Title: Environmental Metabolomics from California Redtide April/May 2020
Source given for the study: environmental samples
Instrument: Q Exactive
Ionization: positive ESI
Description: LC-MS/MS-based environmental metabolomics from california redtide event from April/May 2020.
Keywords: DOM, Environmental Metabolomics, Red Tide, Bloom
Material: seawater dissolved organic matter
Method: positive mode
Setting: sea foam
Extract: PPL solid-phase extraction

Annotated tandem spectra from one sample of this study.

{"spectrumId": 1, "precursorCharge": "1+", "rtS": 68, "precursorMz": 217.1546, "mz_array": [79.055,84.045,84.081,86.097,95.050,97.065,107.050,111.044,112.076,115.087,116.071,117.075,118.086,120.081,125.060,129.102,143.034,153.055,154.123,171.065,171.149,175.108,199.060,199.144,217.155], "intensity_array": [1.07,1.29,7.81,3.16,1.12,1.35,1.17,1.73,9.57,0.97,5.83,3.81,91.36,1.25,1.58,4.99,2.32,2.40,1.72,1.77,51.27,1.01,1.08,4.03,100.00], "ann": ["","","C5H10N+","","","","","","C6H10NO+","","C5H10NO2+","","C5H12NO2+","","","C6H13N2O+","","","","","C9H19N2O+","","","C10H19N2O2+","C10H21N2O3+ (precursor)"]}
C10H21N2O3+; most likely C10H20N2O3 as [M+H]+. No structure assigned. Class: Carboxylic acids and derivatives.

{"spectrumId": 2, "precursorCharge": "1+", "rtS": 69, "precursorMz": 316.1864, "mz_array": [84.045,84.081,86.097,88.040,98.061,101.071,102.055,116.071,120.066,126.055,128.107,129.102,130.050,130.087,140.071,141.066,143.118,147.113,151.048,169.059,169.134,171.113,173.128,183.149,197.128,199.108,201.124,203.103,204.134,211.144,217.118,219.134,229.118,298.176,301.187,316.187], "intensity_array": [5.30,12.26,15.26,1.53,2.70,1.43,3.09,13.50,3.67,1.41,2.25,7.62,3.14,1.78,1.29,1.23,1.39,2.13,1.34,2.32,17.32,1.32,4.02,12.87,15.73,7.05,3.75,4.14,1.42,5.19,100.00,1.21,2.89,5.13,1.78,16.32], "ann": ["C4H6NO+","C5H10N+","C5H12N+","","","","","C5H10NO2+","","","","C6H13N2O+","","","","","","","","","C9H17N2O+","","C8H17N2O2+","C10H19N2O+","C10H17N2O2+","C9H15N2O3+","","C8H15N2O4+","","C11H19N2O2+","C9H17N2O4+","","","C14H24N3O4+","","C14H26N3O5+ (precursor)"]}
C14H26N3O5+; most likely C14H25N3O5 as [M+H]+. No structure assigned.

{"spectrumId": 3, "precursorCharge": "1+", "rtS": 70, "precursorMz": 226.1072, "mz_array": [84.081,95.050,117.070,120.081,129.102,133.065,134.060,135.080,137.060,145.065,147.080,162.091,163.075,164.107,180.102,208.097,209.128,226.107], "intensity_array": [1.44,2.35,1.02,1.43,1.04,2.26,1.85,2.83,22.39,9.48,1.65,15.56,2.35,7.06,100.00,2.42,2.91,86.57], "ann": ["","","","","","","","","C8H9O2+","C10H9O+","","C10H12NO+","","C10H14NO+","C10H14NO2+","","","C11H16NO4+ (precursor)"]}
C11H16NO4+; most likely C11H15NO4 as [M+H]+. No structure assigned. Class: Carboxylic acids and derivatives.

{"spectrumId": 4, "precursorCharge": "1+", "rtS": 70, "precursorMz": 294.1810, "mz_array": [84.045,84.081,86.097,101.071,101.108,102.055,103.055,120.081,129.102,130.050,130.086,131.050,146.060,147.076,147.113,157.076,165.102,183.055,242.081,249.123,258.087,259.108,260.092,277.118,277.154,294.181], "intensity_array": [10.98,69.97,3.81,2.92,2.96,1.04,2.23,100.00,22.09,44.21,3.70,3.29,1.54,65.38,7.03,1.10,5.77,2.23,1.04,1.01,1.41,1.19,2.01,8.26,6.58,11.51], "ann": ["C4H6NO+","C5H10N+","","","","","","C8H10N+","C6H13N2O+","C5H8NO3+","","","","C5H11N2O3+","C6H15N2O2+","","C9H13N2O+","","","","","","","","C15H21N2O3+","C15H24N3O3+ (precursor)"]}
Composition C15H24N3O3+; not identified further. Class: Carboxylic acids and derivatives.

{"spectrumId": 5, "precursorCharge": "1+", "rtS": 70, "precursorMz": 347.1923, "mz_array": [84.045,84.081,86.097,87.056,101.071,102.055,118.086,120.066,129.102,130.050,138.055,141.102,143.118,147.076,155.118,157.097,157.134,159.076,173.092,173.128,183.113,185.128,187.144,191.103,199.071,200.139,201.124,211.108,216.098,217.082,228.134,234.109,258.145,312.156,329.182,330.166], "intensity_array": [7.54,13.35,100.00,6.25,4.86,3.28,3.76,4.33,37.62,14.50,3.48,6.22,6.07,7.42,7.46,7.48,12.44,4.25,8.79,12.10,16.59,4.32,10.93,30.15,4.47,25.12,4.97,9.19,17.25,21.90,19.14,5.73,5.43,4.00,17.54,4.84], "ann": ["C4H6NO+","C5H10N+","C5H12N+","C3H7N2O+","C4H9N2O+","","","C4H10NO3+","C6H13N2O+","C5H8NO3+","","C7H13N2O+","C7H15N2O+","C5H11N2O3+","C8H15N2O+","C7H13N2O2+","C8H17N2O+","C6H11N2O3+","C7H13N2O3+","C8H17N2O2+","C9H15N2O2+","C9H17N2O2+","C9H19N2O2+","C7H15N2O4+","C8H11N2O4+","C9H18N3O2+","C9H17N2O3+","C10H15N2O3+","C8H14N3O4+","C8H13N2O5+","C10H18N3O3+","C8H16N3O5+","C11H20N3O4+","","C14H25N4O5+","C14H24N3O6+"]}
C14H27N4O6+; most likely C14H26N4O6 as [M+H]+. No structure assigned.

{"spectrumId": 6, "precursorCharge": "1+", "rtS": 71, "precursorMz": 214.1073, "mz_array": [80.050,81.070,82.042,84.045,84.081,85.029,86.097,91.055,93.070,94.066,97.065,99.044,108.045,108.081,109.065,118.065,119.049,120.081,122.060,123.081,125.060,126.092,128.071,136.076,138.091,150.055,150.091,152.107,154.086,168.066,168.102,173.012,182.081,196.060,196.097,214.107], "intensity_array": [17.75,2.55,1.81,2.32,38.92,2.48,3.69,8.47,2.19,2.90,13.54,1.72,7.34,4.45,3.13,4.87,16.61,7.54,16.91,8.62,22.94,1.69,6.22,16.71,10.30,9.86,38.60,4.71,4.57,14.37,90.28,1.60,40.33,1.57,25.56,100.00], "ann": ["C5H6N+","","","","C5H10N+","","C5H12N+","C7H7+","","","C6H9O+","","C6H6NO+","C7H10N+","","C8H8N+","C8H7O+","C8H10N+","C7H8NO+","","C7H9O2+","","C6H10NO2+","C8H10NO+","C8H12NO+","C8H8NO2+","C9H12NO+","C9H14NO+","C8H12NO2+","C8H10NO3+","C9H14NO2+","","C9H12NO3+","","C10H14NO3+","C10H16NO4+ (precursor)"]}
C10H16NO4+; most likely C10H15NO4 as [M+H]+. No structure assigned. Class: Carboxylic acids and derivatives.

{"spectrumId": 7, "precursorCharge": "1+", "rtS": 72, "precursorMz": 343.1975, "mz_array": [83.061,84.045,84.081,86.097,116.071,117.103,118.087,129.102,133.061,141.102,143.118,152.071,155.081,169.097,169.133,173.092,180.113,181.097,183.149,187.108,194.081,200.139,208.108,209.092,211.108,211.142,213.087,215.139,226.119,227.103,228.134,228.171,230.114,325.187,326.171,343.197], "intensity_array": [11.68,15.76,26.88,20.78,31.08,67.33,25.76,44.51,9.27,14.10,7.46,8.26,5.78,12.63,11.61,55.47,16.80,27.05,13.11,8.76,20.96,6.94,20.80,27.17,46.41,8.23,10.52,10.42,15.26,11.53,100.00,6.11,59.77,32.81,6.33,17.75], "ann": ["C4H7N2+","C4H6NO+","C5H10N+","C5H12N+","C5H10NO2+","C5H13N2O+","C5H12NO2+","C6H13N2O+","C4H9N2O3+","C7H13N2O+","C7H15N2O+","C8H10NO2+","C7H11N2O2+","C8H13N2O2+","C9H17N2O+","C7H13N2O3+","C9H14N3O+","C9H13N2O2+","C10H19N2O+","C8H15N2O3+","C10H12NO3+","C9H18N3O2+","C10H14N3O2+","C10H13N2O3+","C10H15N2O3+","","C9H13N2O4+","C10H19N2O3+","C10H16N3O3+","C10H15N2O4+","C10H18N3O3+","C11H22N3O2+","C9H16N3O4+","C15H25N4O4+","C15H24N3O5+","C15H27N4O5+ (precursor)"]}
C15H27N4O5+; most likely C15H26N4O5 as [M+H]+. No structure assigned.

{"spectrumId": 8, "precursorCharge": "1+", "rtS": 74, "precursorMz": 311.1235, "mz_array": [84.045,84.081,86.097,91.055,95.050,102.055,107.049,119.049,120.081,123.044,125.071,129.102,136.076,137.079,147.044,153.066,165.055,182.081,194.101,198.076,202.086,214.127,219.113,247.108,275.102,293.113], "intensity_array": [41.85,3.96,9.01,2.28,1.10,8.42,5.49,4.93,1.41,5.08,2.38,2.44,100.00,1.75,4.69,5.45,45.80,81.25,1.05,1.54,10.68,1.35,1.22,82.32,3.69,43.02], "ann": ["C4H6NO+","","","","","C4H8NO2+ (*C(N)CCC(=O)O)","","","","","","","C8H10NO+ tyrosine immonium","","","C7H9N2O2+","C9H9O3+ (*C(Cc1ccc(O)cc1)C(=O)O)","C9H12NO3+","","","C12H12NO2+","","","C13H15N2O3+","","C14H17N2O5+"]}
C14H18N2O6, seen as [M+H]+. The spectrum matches alpha-Glutamyl-Tyrosine, C(=O)(O)CCC(N)C(O)=NC(Cc1ccc(O)cc1)C(=O)O (MSI level 2). Class: Carboxylic acids and derivatives.

{"spectrumId": 9, "precursorCharge": "1+", "rtS": 76, "precursorMz": 417.2456, "mz_array": [84.045,84.081,86.097,87.056,102.055,110.072,112.087,115.087,116.071,129.102,130.050,130.106,140.082,143.118,148.060,157.109,169.134,171.113,171.149,175.119,197.129,199.108,199.144,203.102,219.098,227.102,231.097,241.129,269.124,286.151,287.135,288.203,298.176,304.161,400.220,417.245], "intensity_array": [9.11,20.06,23.96,3.87,5.91,11.15,11.72,4.18,7.73,20.70,4.68,4.76,5.53,4.66,14.45,6.02,6.06,9.13,23.65,8.93,6.15,11.17,13.37,15.94,20.72,5.09,8.64,16.10,5.51,7.97,13.95,3.63,3.91,39.06,8.83,100.00], "ann": ["C4H6NO+","C5H10N+","C5H12N+","C3H7N2O+","C4H8NO2+","C5H8N3+","C5H10N3+","C5H11N2O+","C5H10NO2+","C6H13N2O+","C5H8NO3+","","C6H10N3O+","C7H15N2O+","C5H10NO4+","C6H13N4O+","C9H17N2O+","C8H15N2O2+","C9H19N2O+","C6H15N4O2+","C10H17N2O2+","C9H15N2O3+","C10H19N2O2+","C8H15N2O4+","C8H15N2O5+","C10H15N2O4+","C9H15N2O5+","C10H17N4O3+","C11H17N4O4+","C11H20N5O4+","C11H19N4O5+","C12H26N5O3+","C14H24N3O4+","C11H22N5O5+","C17H30N5O6+","C17H33N6O6+ (precursor)"]}
C17H33N6O6+; most likely C17H32N6O6 as [M+H]+. No structure assigned. Class: Polypeptides.

{"spectrumId": 10, "precursorCharge": "1+", "rtS": 76, "precursorMz": 394.1639, "mz_array": [75.027,84.045,84.081,86.097,102.055,104.107,120.081,124.112,129.102,130.032,132.102,134.045,141.102,148.043,149.027,166.053,166.086,167.081,169.134,183.113,185.092,195.077,197.129,201.123,229.118,233.132,249.090,257.113,259.075,261.127,277.085,285.108,312.155,330.166,376.154,394.165], "intensity_array": [8.02,11.33,11.66,43.73,5.74,39.70,35.86,12.63,12.93,9.10,9.84,6.71,15.06,6.54,5.94,52.39,24.94,10.16,62.40,5.75,10.46,12.87,6.84,21.07,6.15,100.00,10.85,12.72,18.47,24.46,11.63,7.85,6.92,29.61,7.31,23.75], "ann": ["C3H7S+","C4H6NO+","C5H10N+","C5H12N+","C4H8NO2+","C5H14NO+","C8H10N+","C8H14N+","C6H13N2O+","C5H8NOS+","C6H14NO2+","C4H8NO4+","C7H13N2O+","C5H10NO2S+","C5H9O3S+","C5H12NO3S+","C9H12NO2+","C8H11N2O2+","C9H17N2O+","C9H15N2O2+","C8H13N2O3+","C9H11N2O3+","C10H17N2O2+","C9H17N2O3+","C10H17N2O4+","C10H21N2O2S+","C9H17N2O4S+","C11H17N2O5+","C10H15N2O4S+","C11H21N2O3S+","C10H17N2O5S+","C12H17N2O6+","C14H22N3O5+","C14H24N3O6+","C15H26N3O6S+","C15H28N3O7S+ (precursor)"]}
C15H28N3O7S+; most likely C15H27N3O7S as [M+H]+. No structure assigned. Class: Polypeptides.

{"spectrumId": 11, "precursorCharge": "1+", "rtS": 79, "precursorMz": 290.1708, "mz_array": [75.056,84.045,84.081,86.097,87.056,101.071,102.055,105.066,120.066,128.107,142.123,143.118,145.097,159.076,171.113,173.128,187.144,189.123,201.123,203.139,215.139,272.161], "intensity_array": [8.67,2.03,1.01,61.67,8.25,7.12,2.25,2.58,9.80,8.59,2.20,73.24,2.16,1.97,9.42,100.00,40.97,2.50,12.96,1.24,8.22,4.58], "ann": ["C2H7N2O+","","","C5H12N+","C3H7N2O+","C4H9N2O+","","","C4H10NO3+","C7H14NO+","","C7H15N2O+","","","C8H15N2O2+","C8H17N2O2+","C9H19N2O2+","","C9H17N2O3+","","C10H19N2O3+","C12H22N3O4+"]}
C12H24N3O5+; most likely C12H23N3O5 as [M+H]+. No structure assigned. Class: Carboxylic acids and derivatives.
Possible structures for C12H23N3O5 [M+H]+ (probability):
  Leu-Ser-Ala, CC(C)CC(N)C(=O)NC(CO)C(=O)NC(C)C(=O)O 0.08
  Ser-Leu-Ala, CC(C)CC(NC(=O)C(N)CO)C(=O)NC(C)C(=O)O 0.07
  Gly-Leu-Thr, CC(C)CC(NC(=O)CN)C(=O)NC(C(=O)O)C(C)O 0.06
  none of these 0.79

{"spectrumId": 12, "precursorCharge": "1+", "rtS": 79, "precursorMz": 389.2029, "mz_array": [83.061,84.045,84.081,86.097,101.071,102.055,129.066,129.102,130.050,134.045,141.066,143.118,147.076,148.060,157.134,169.134,171.113,171.149,173.092,185.129,185.165,187.071,196.144,197.128,201.087,205.082,213.160,214.155,215.139,224.139,225.123,240.134,242.150,243.134,276.167,371.192], "intensity_array": [18.07,38.45,11.44,100.00,6.60,24.67,14.64,18.04,25.24,7.10,8.04,5.57,7.37,63.43,38.16,3.86,4.60,4.42,4.56,15.84,16.00,8.47,61.38,52.44,7.95,14.90,9.11,19.67,10.33,22.17,11.34,4.46,9.34,7.01,8.92,27.73], "ann": ["C4H7N2+","C4H6NO+","C5H10N+","C5H12N+","C4H9N2O+","C4H8NO2+","C5H9N2O2+","C6H13N2O+","C5H8NO3+","C4H8NO4+","C6H9N2O2+","C7H15N2O+","C5H11N2O3+","C5H10NO4+","C8H17N2O+","","C8H15N2O2+","C9H19N2O+","C7H13N2O3+","C9H17N2O2+","C10H21N2O+","C7H11N2O4+","C10H18N3O+","C10H17N2O2+","C8H13N2O4+","C7H13N2O5+","C11H21N2O2+","C10H20N3O2+","C10H19N2O3+","C11H18N3O2+","C11H17N2O3+","C11H18N3O3+","C11H20N3O3+","C11H19N2O4+","","C16H27N4O6+"]}
C16H29N4O7+; most likely C16H28N4O7 as [M+H]+. No structure assigned. Class: Polypeptides.

{"spectrumId": 13, "precursorCharge": "1+", "rtS": 79, "precursorMz": 286.1759, "mz_array": [84.045,84.081,86.097,98.061,116.071,118.086,129.102,130.050,140.082,141.102,143.118,169.097,169.134,171.113,173.092,183.149,187.108,189.123,197.092,198.096,211.144,215.139,226.130,227.134,241.082,242.085,271.124,286.177], "intensity_array": [1.94,3.88,12.06,1.30,61.43,3.10,2.43,1.56,1.35,43.95,13.66,30.93,3.39,7.51,8.53,25.22,10.86,3.85,5.52,11.58,6.14,100.00,1.14,6.46,2.53,8.30,7.39,18.93], "ann": ["","","C5H12N+","","C5H10NO2+","","","","","C7H13N2O+","C7H15N2O+","C8H13N2O2+","","C8H15N2O2+","C7H13N2O3+","C10H19N2O+","C8H15N2O3+","","C9H13N2O3+","","C11H19N2O2+","C10H19N2O3+","","","","","","C13H24N3O4+ (precursor)"]}
C13H24N3O4+; most likely C13H23N3O4 as [M+H]+. No structure assigned.

{"spectrumId": 14, "precursorCharge": "1+", "rtS": 81, "precursorMz": 441.1862, "mz_array": [84.045,84.081,96.045,98.061,103.054,109.029,120.081,121.084,126.055,127.039,129.102,136.076,138.055,144.066,166.086,167.090,168.066,186.076,276.108], "intensity_array": [2.42,2.96,3.39,4.36,1.10,1.78,36.16,1.32,13.29,1.14,1.49,1.99,100.00,17.36,22.28,1.09,27.47,32.57,34.30], "ann": ["","","","C5H8NO+","","","C8H10N+","","C6H8NO2+","","","","C7H8NO2+","C6H10NO3+","C9H12NO2+","","C8H10NO3+","C8H12NO4+","C11H18NO7+"]}
C20H29N2O9+; most likely C20H28N2O9 as [M+H]+. No structure assigned.

{"spectrumId": 15, "precursorCharge": "1+", "rtS": 82, "precursorMz": 334.1970, "mz_array": [84.045,84.081,86.097,101.071,102.055,120.066,120.081,126.128,130.050,142.123,143.118,152.107,166.086,169.134,173.128,185.092,187.071,187.144,201.123,203.102,215.139,221.113,231.097,233.150,255.135,298.176,316.187], "intensity_array": [2.49,1.20,33.01,14.84,1.66,4.31,4.16,1.08,1.57,8.48,6.62,1.79,2.60,1.78,4.26,4.69,1.03,100.00,1.23,2.63,25.37,2.82,1.58,1.72,1.13,1.88,5.49], "ann": ["","","C5H12N+","C4H9N2O+","","C4H10NO3+","C8H10N+","","","C8H16NO+","C7H15N2O+","","","","C8H17N2O2+","C8H13N2O3+","","C9H19N2O2+","","","C10H19N2O3+","","","","","","C14H26N3O5+"]}
C14H28N3O6+; most likely C14H27N3O6 as [M+H]+. No structure assigned. Class: Polypeptides.
Possible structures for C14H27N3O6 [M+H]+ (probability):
  Thr-Leu-Thr, CC(C)CC(NC(=O)C(N)C(C)O)C(=O)NC(C(=O)O)C(C)O 0.19
  Thr-Ile-Thr, CCC(C)C(NC(=O)C(N)C(C)O)C(=O)NC(C(=O)O)C(C)O 0.11
  none of these 0.70

{"spectrumId": 16, "precursorCharge": "1+", "rtS": 83, "precursorMz": 376.1711, "mz_array": [84.045,84.081,86.097,87.100,88.040,102.055,118.087,120.081,129.066,130.050,134.045,138.091,141.102,143.118,144.122,148.060,155.118,156.102,166.053,166.086,168.065,171.113,172.116,183.113,184.097,195.076,197.129,200.139,201.124,211.108,213.087,215.139,229.118,241.082,247.129,259.092], "intensity_array": [63.33,2.17,35.25,3.36,4.86,64.50,33.40,3.54,2.69,34.91,7.51,5.24,5.67,2.91,1.93,14.37,5.03,8.28,2.48,2.80,1.89,2.41,2.04,87.60,5.03,3.83,6.36,3.26,62.50,7.15,5.44,5.96,100.00,12.41,5.93,35.38], "ann": ["C4H6NO+","","C5H12N+","","C3H6NO2+","C4H8NO2+","C5H12NO2+","","","C5H8NO3+","C4H8NO4+","C8H12NO+","C7H13N2O+","","","C5H10NO4+","C8H15N2O+","C8H14NO2+","","","","","","C9H15N2O2+","C9H14NO3+","","C10H17N2O2+","","C9H17N2O3+","C10H15N2O3+","C9H13N2O4+","C10H19N2O3+","C10H17N2O4+","C10H13N2O5+","C10H19N2O5+","C10H15N2O6+"]}
C15H26N3O8+; most likely C15H25N3O8 as [M+H]+. No structure assigned.

{"spectrumId": 17, "precursorCharge": "1+", "rtS": 85, "precursorMz": 192.0654, "mz_array": [91.055,94.066,95.050,97.065,99.008,104.050,111.044,118.065,120.045,122.060,129.055,132.044,136.076,139.075,146.060,150.055,157.050,157.086,164.070,174.055,192.065], "intensity_array": [1.22,27.95,1.62,1.61,15.11,13.72,11.48,3.51,1.50,1.57,6.01,15.83,4.16,1.72,100.00,24.65,4.34,2.36,4.11,38.65,9.36], "ann": ["","C6H8N+","","","C4H3O3+","C7H6N+","C6H7O2+","","","","","C8H6NO+","C8H10NO+","","C9H8NO+","C8H8NO2+","","","C9H10NO2+","C10H8NO2+","C10H10NO3+ (precursor)"]}
Composition C10H10NO3+; not identified further. Possibly formed in the source.

{"spectrumId": 18, "precursorCharge": "1+", "rtS": 86, "precursorMz": 219.1338, "mz_array": [86.097,87.056,128.107,132.102,146.080,155.118,172.097,173.128,201.123,219.133], "intensity_array": [73.14,7.26,4.54,100.00,1.39,1.11,1.24,61.47,10.57,19.87], "ann": ["C5H12N+","C3H7N2O+","","C6H14NO2+","","C8H15N2O+","","C8H17N2O2+","C9H17N2O3+","C9H19N2O4+ (precursor)"]}
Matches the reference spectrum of Serylleucine. Formula C9H18N2O4, ion [M+H]+, structure CC(C)CC(NC(=O)C(N)CO)C(=O)O. Regioisomers cannot be ruled out by MS2. (Organic acids and derivatives > Carboxylic acids and derivatives)
